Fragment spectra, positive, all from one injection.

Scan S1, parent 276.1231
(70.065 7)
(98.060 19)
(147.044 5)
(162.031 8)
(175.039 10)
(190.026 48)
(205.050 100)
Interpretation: Ion formula C15H18NO4+; adduct and structure open. Estimated probability 1.00. tR 7.5 min.
Peaks:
  205.050 = C11H9O4+ (loss of C4H9N)
  190.026 = C10H6O4+•
  175.039 = C10H7O3+
  147.044 = C9H7O2+
  98.060 = C5H8NO+
  70.065 = C4H8N+

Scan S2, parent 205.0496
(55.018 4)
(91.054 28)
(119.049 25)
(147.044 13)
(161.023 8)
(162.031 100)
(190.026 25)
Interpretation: Ion formula C11H9O4+; adduct and structure open. May be an in-source fragment. Estimated probability 1.00. tR 7.5 min.
Peaks:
  190.026 = C10H6O4+•
  162.031 = C9H6O3+•
  161.023 = C9H5O3+ (loss of C2H4O)
  147.044 = C9H7O2+ (loss of C2H2O2)
  119.049 = C8H7O+ (loss of C3H2O3)
  91.054 = C7H7+
  55.018 = C3H3O+

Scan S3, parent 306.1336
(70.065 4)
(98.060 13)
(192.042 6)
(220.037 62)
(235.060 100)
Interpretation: Ion formula C16H20NO5+; adduct and structure open. Estimated probability 1.00. tR 7.7 min.
Peaks:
  235.060 = C12H11O5+ (loss of C4H9N)
  220.037 = C11H8O5+•
  98.060 = C5H8NO+
  70.065 = C4H8N+

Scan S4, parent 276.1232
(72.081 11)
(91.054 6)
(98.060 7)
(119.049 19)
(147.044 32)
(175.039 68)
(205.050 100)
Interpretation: Ion formula C15H18NO4+; adduct and structure open. Likely class: Benzodioxoles. Estimated probability 1.00. tR 7.7 min.
Peaks:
  205.050 = C11H9O4+ (loss of C4H9N)
  175.039 = C10H7O3+
  147.044 = C9H7O2+
  119.049 = C8H7O+
  98.060 = C5H8NO+
  91.054 = C7H7+
  72.081 = C4H10N+

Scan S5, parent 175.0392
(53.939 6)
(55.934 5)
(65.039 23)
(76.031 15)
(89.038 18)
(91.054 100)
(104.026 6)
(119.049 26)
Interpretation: Ion formula C10H7O3+; adduct and structure open. May be an in-source fragment. Estimated probability 1.00. Possibly an in-source product of S4. tR 7.7 min.
Peaks:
  119.049 = C8H7O+ (loss of C2O2)
  91.054 = C7H7+ (loss of C3O3)
  89.038 = C7H5+ (loss of C3H2O3)
  76.031 = C6H4+•

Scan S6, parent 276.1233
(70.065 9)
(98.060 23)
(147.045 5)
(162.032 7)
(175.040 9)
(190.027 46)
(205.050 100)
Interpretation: Ion formula C15H18NO4+; adduct and structure open. Estimated probability 1.00. tR 7.8 min.
Peaks:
  205.050 = C11H9O4+ (loss of C4H9N)
  190.027 = C10H6O4+•
  175.040 = C10H7O3+
  147.045 = C9H7O2+
  98.060 = C5H8NO+
  70.065 = C4H8N+

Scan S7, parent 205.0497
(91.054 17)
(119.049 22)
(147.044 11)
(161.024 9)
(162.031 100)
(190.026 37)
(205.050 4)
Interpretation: Ion formula C11H9O4+; adduct and structure open. May be an in-source fragment. Estimated probability 1.00. tR 7.8 min.
Peaks:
  205.050 = precursor
  190.026 = C10H6O4+•
  162.031 = C9H6O3+•
  161.024 = C9H5O3+ (loss of C2H4O)
  147.044 = C9H7O2+ (loss of C2H2O2)
  119.049 = C8H7O+ (loss of C3H2O3)
  91.054 = C7H7+

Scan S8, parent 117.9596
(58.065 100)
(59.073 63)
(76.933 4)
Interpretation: No confident match or formula. tR 7.9 min.

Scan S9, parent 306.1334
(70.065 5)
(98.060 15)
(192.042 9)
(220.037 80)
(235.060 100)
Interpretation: Ion formula C16H20NO5+; adduct and structure open. Estimated probability 1.00. tR 8.0 min.
Peaks:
  235.060 = C12H11O5+ (loss of C4H9N)
  220.037 = C11H8O5+•
  98.060 = C5H8NO+
  70.065 = C4H8N+

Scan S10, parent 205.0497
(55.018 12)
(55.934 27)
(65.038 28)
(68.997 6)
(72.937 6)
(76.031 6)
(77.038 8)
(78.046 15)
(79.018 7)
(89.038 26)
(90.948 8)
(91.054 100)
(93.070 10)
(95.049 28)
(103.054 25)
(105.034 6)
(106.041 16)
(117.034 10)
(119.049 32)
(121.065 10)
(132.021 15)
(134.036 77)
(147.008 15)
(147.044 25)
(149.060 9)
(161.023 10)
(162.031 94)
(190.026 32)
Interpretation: Ion formula C11H9O4+; adduct and structure open. May be an in-source fragment. Estimated probability 1.00. tR 8.0 min.
Peaks:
  190.026 = C10H6O4+•
  162.031 = C9H6O3+•
  161.023 = C9H5O3+ (loss of C2H4O)
  149.060 = C9H9O2+ (loss of C2O2)
  147.044 = C9H7O2+ (loss of C2H2O2)
  134.036 = C8H6O2+•
  121.065 = C8H9O+ (loss of C3O3)
  119.049 = C8H7O+ (loss of C3H2O3)
  117.034 = C8H5O+ (loss of C3H4O3)
  106.041 = C7H6O+•
  105.034 = C7H5O+
  103.054 = C8H7+
  91.054 = C7H7+
  89.038 = C7H5+
  79.018 = C5H3O+
  78.046 = C6H6+•
  77.038 = C6H5+
  68.997 = C3HO2+
  65.038 = C5H5+
  55.018 = C3H3O+

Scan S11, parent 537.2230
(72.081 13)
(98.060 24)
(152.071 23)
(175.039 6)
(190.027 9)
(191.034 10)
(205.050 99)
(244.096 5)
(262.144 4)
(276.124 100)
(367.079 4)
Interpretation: Likely formula C29H32N2O8 ([M+H]+, ion C29H33N2O8+). Likely class: Benzodioxoles. Estimated probability 0.90. tR 8.1 min.
Peaks:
  276.124 = C15H18NO4+
  262.144 = C15H20NO3+
  244.096 = C14H14NO3+
  205.050 = C11H9O4+
  191.034 = C10H7O4+
  175.039 = C10H7O3+
  152.071 = C8H10NO2+
  98.060 = C5H8NO+
  72.081 = C4H10N+

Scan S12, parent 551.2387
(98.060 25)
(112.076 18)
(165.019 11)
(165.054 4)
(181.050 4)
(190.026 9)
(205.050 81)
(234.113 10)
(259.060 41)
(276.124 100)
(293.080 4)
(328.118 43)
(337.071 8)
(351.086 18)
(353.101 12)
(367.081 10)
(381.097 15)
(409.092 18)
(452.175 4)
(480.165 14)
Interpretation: Ion formula C30H35N2O8+; adduct and structure open. Likely class: Benzodioxoles. Estimated probability 0.97. tR 8.1 min.
Peaks:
  480.165 = C26H26NO8+ (loss of C4H9N)
  409.092 = C22H17O8+
  381.097 = C21H17O7+
  367.081 = C20H15O7+
  353.101 = C20H17O6+
  351.086 = C20H15O6+
  337.071 = C19H13O6+
  328.118 = C18H18NO5+
  293.080 = C18H13O4+
  276.124 = C15H18NO4+
  259.060 = C14H11O5+
  234.113 = C13H16NO3+
  205.050 = C11H9O4+
  181.050 = C9H9O4+
  165.054 = C9H9O3+
  165.019 = C8H5O4+
  112.076 = C6H10NO+
  98.060 = C5H8NO+

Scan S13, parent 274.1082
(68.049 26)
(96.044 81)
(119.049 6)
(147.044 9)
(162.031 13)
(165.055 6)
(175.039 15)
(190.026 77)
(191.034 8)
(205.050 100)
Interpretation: Likely formula C15H15NO4 ([M+H]+, ion C15H16NO4+). Likely class: Benzodioxoles. Estimated probability 0.96. tR 8.2 min.
Chance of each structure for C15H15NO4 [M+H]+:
  COc1cc2c(cc1C=CC(=O)N1C=CCC1)OCO2 (in silico) 0.20
  none of these 0.80
Peaks:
  205.050 = C11H9O4+ (loss of C4H7N)
  191.034 = C10H7O4+ (loss of C5H9N)
  190.026 = C10H6O4+•
  175.039 = C10H7O3+ (loss of C5H9NO)
  165.055 = C9H9O3+
  162.031 = C9H6O3+•
  147.044 = C9H7O2+
  119.049 = C8H7O+
  96.044 = C5H6NO+
  68.049 = C4H6N+

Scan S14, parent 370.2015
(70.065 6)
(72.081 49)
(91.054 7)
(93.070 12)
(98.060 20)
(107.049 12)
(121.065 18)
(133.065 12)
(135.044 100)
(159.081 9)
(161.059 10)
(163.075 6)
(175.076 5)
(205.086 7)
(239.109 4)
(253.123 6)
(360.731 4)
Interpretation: Ion formula C22H28NO4+; adduct and structure open. Likely class: Benzodioxoles. Estimated probability 1.00. tR 8.2 min.
Peaks:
  253.123 = C17H17O2+
  205.086 = C12H13O3+
  175.076 = C11H11O2+
  163.075 = C10H11O2+
  161.059 = C10H9O2+
  159.081 = C11H11O+
  135.044 = C8H7O2+
  133.065 = C9H9O+
  121.065 = C8H9O+
  107.049 = C7H7O+
  98.060 = C5H8NO+
  93.070 = C7H9+
  91.054 = C7H7+
  72.081 = C4H10N+
  70.065 = C4H8N+

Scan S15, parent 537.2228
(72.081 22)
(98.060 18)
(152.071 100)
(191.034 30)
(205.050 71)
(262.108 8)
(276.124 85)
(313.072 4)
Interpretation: Likely formula C29H32N2O8 ([M+H]+, ion C29H33N2O8+). Likely class: Benzodioxoles. Estimated probability 0.91. tR 8.2 min.
Peaks:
  313.072 = C17H13O6+
  276.124 = C15H18NO4+
  262.108 = C14H16NO4+
  205.050 = C11H9O4+
  191.034 = C10H7O4+
  152.071 = C8H10NO2+
  98.060 = C5H8NO+
  72.081 = C4H10N+

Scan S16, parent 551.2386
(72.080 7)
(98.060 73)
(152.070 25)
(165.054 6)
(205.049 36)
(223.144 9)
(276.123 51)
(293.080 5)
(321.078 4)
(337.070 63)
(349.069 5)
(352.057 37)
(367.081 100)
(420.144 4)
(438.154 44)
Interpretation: Ion formula C30H35N2O8+; adduct and structure open. Likely class: Benzodioxoles. Estimated probability 0.94. tR 8.3 min.
Peaks:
  438.154 = C24H24NO7+
  420.144 = C24H22NO6+
  367.081 = C20H15O7+
  352.057 = C19H12O7+•
  349.069 = C20H13O6+
  337.070 = C19H13O6+
  293.080 = C18H13O4+
  276.123 = C15H18NO4+
  223.144 = C12H19N2O2+
  205.049 = C11H9O4+
  165.054 = C9H9O3+
  152.070 = C8H10NO2+
  98.060 = C5H8NO+
  72.080 = C4H10N+

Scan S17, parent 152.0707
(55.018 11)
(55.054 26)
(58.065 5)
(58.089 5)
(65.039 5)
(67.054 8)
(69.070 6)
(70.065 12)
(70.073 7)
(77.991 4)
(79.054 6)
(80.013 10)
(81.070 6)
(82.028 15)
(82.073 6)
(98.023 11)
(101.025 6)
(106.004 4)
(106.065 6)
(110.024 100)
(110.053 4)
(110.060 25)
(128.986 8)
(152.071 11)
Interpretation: Ion formula C8H10NO2+; adduct and structure open. Estimated probability 1.00. tR 8.3 min.
Peaks:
  152.071 = precursor
  110.060 = C6H8NO+ (loss of C2H2O)
  110.024 = C5H4NO2+ (loss of C3H6)
  106.065 = C7H8N+ (loss of CH2O2)
  98.023 = C4H4NO2+ (loss of C4H6)
  82.028 = C4H4NO+ (loss of C4H6O)
  81.070 = C6H9+ (loss of C2HNO2)
  80.013 = C4H2NO+ (loss of C4H8O)
  79.054 = C6H7+ (loss of C2H3NO2)
  70.065 = C4H8N+ (loss of C4H2O2)
  69.070 = C5H9+ (loss of C3HNO2)
  67.054 = C5H7+ (loss of C3H3NO2)
  65.039 = C5H5+ (loss of C3H5NO2)
  55.054 = C4H7+ (loss of C4H3NO2)
  55.018 = C3H3O+ (loss of C5H7NO)

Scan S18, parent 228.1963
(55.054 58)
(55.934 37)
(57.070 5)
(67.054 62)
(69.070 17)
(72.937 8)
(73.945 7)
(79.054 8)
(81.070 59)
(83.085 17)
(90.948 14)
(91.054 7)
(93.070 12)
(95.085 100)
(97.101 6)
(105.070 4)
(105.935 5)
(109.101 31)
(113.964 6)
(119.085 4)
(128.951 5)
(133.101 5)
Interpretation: Ion formula C13H26NO2+; adduct and structure open. Estimated probability 1.00. tR 8.3 min.
Peaks:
  133.101 = C10H13+ (loss of C3H13NO2)
  119.085 = C9H11+
  109.101 = C8H13+
  105.070 = C8H9+
  97.101 = C7H13+
  95.085 = C7H11+
  93.070 = C7H9+
  91.054 = C7H7+
  83.085 = C6H11+
  81.070 = C6H9+
  79.054 = C6H7+
  69.070 = C5H9+
  67.054 = C5H7+
  57.070 = C4H9+
  55.054 = C4H7+

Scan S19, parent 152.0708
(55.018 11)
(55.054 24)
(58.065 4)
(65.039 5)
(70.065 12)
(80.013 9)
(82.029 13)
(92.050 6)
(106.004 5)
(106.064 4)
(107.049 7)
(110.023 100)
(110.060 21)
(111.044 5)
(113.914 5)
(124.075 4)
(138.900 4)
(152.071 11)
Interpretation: Ion formula C8H10NO2+; adduct and structure open. Estimated probability 1.00. tR 8.4 min.
Peaks:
  152.071 = precursor
  124.075 = C7H10NO+ (loss of CO)
  111.044 = C6H7O2+ (loss of C2H3N)
  110.060 = C6H8NO+ (loss of C2H2O)
  110.023 = C5H4NO2+ (loss of C3H6)
  107.049 = C7H7O+ (loss of CH3NO)
  106.064 = C7H8N+ (loss of CH2O2)
  92.050 = C6H6N+ (loss of C2H4O2)
  82.029 = C4H4NO+ (loss of C4H6O)
  80.013 = C4H2NO+ (loss of C4H8O)
  70.065 = C4H8N+ (loss of C4H2O2)
  65.039 = C5H5+ (loss of C3H5NO2)
  55.054 = C4H7+ (loss of C4H3NO2)
  55.018 = C3H3O+ (loss of C5H7NO)

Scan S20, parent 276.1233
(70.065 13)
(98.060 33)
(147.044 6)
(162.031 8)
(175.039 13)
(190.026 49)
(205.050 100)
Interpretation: Ion formula C15H18NO4+; adduct and structure open. Estimated probability 1.00. tR 8.4 min.
Peaks:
  205.050 = C11H9O4+ (loss of C4H9N)
  190.026 = C10H6O4+•
  175.039 = C10H7O3+
  147.044 = C9H7O2+
  98.060 = C5H8NO+
  70.065 = C4H8N+

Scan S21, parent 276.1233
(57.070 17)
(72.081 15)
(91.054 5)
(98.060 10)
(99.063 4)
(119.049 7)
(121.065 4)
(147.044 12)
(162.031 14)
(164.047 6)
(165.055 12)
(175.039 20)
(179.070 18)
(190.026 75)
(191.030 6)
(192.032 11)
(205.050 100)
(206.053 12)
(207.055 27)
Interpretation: Likely formula C15H17NO4 ([M+H]+, ion C15H18NO4+). Estimated probability 0.92. tR 8.5 min.
Chance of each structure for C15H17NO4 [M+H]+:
  COc1cc2c(cc1C=CC(=O)N1CCCC1)OCO2 0.35
  COc1cc(C=CC(=O)N2CCCC2)cc2c1OCO2 0.04
  none of these 0.61
Peaks:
  205.050 = C11H9O4+ (loss of C4H9N)
  190.026 = C10H6O4+•
  179.070 = C10H11O3+ (loss of C5H7NO)
  175.039 = C10H7O3+
  165.055 = C9H9O3+
  162.031 = C9H6O3+•
  147.044 = C9H7O2+
  121.065 = C8H9O+
  119.049 = C8H7O+
  98.060 = C5H8NO+
  91.054 = C7H7+
  72.081 = C4H10N+
  57.070 = C4H9+

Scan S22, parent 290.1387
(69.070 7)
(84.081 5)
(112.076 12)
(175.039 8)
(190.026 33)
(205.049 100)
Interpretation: Ion formula C16H20NO4+; adduct and structure open. Estimated probability 1.00. tR 8.5 min.
Peaks:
  205.049 = C11H9O4+ (loss of C5H11N)
  190.026 = C10H6O4+•
  175.039 = C10H7O3+
  112.076 = C6H10NO+
  84.081 = C5H10N+
  69.070 = C5H9+

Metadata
Sample origin: Piper
Acquired on: Orbitrap ID-X
Preparation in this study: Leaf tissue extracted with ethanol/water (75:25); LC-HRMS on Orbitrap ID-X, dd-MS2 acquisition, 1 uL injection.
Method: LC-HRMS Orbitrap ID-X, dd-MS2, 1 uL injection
Material: leaf
Extract: ethanol/water 75:25
Dataset: Piper Plants LC-HRMS Screening
Accession: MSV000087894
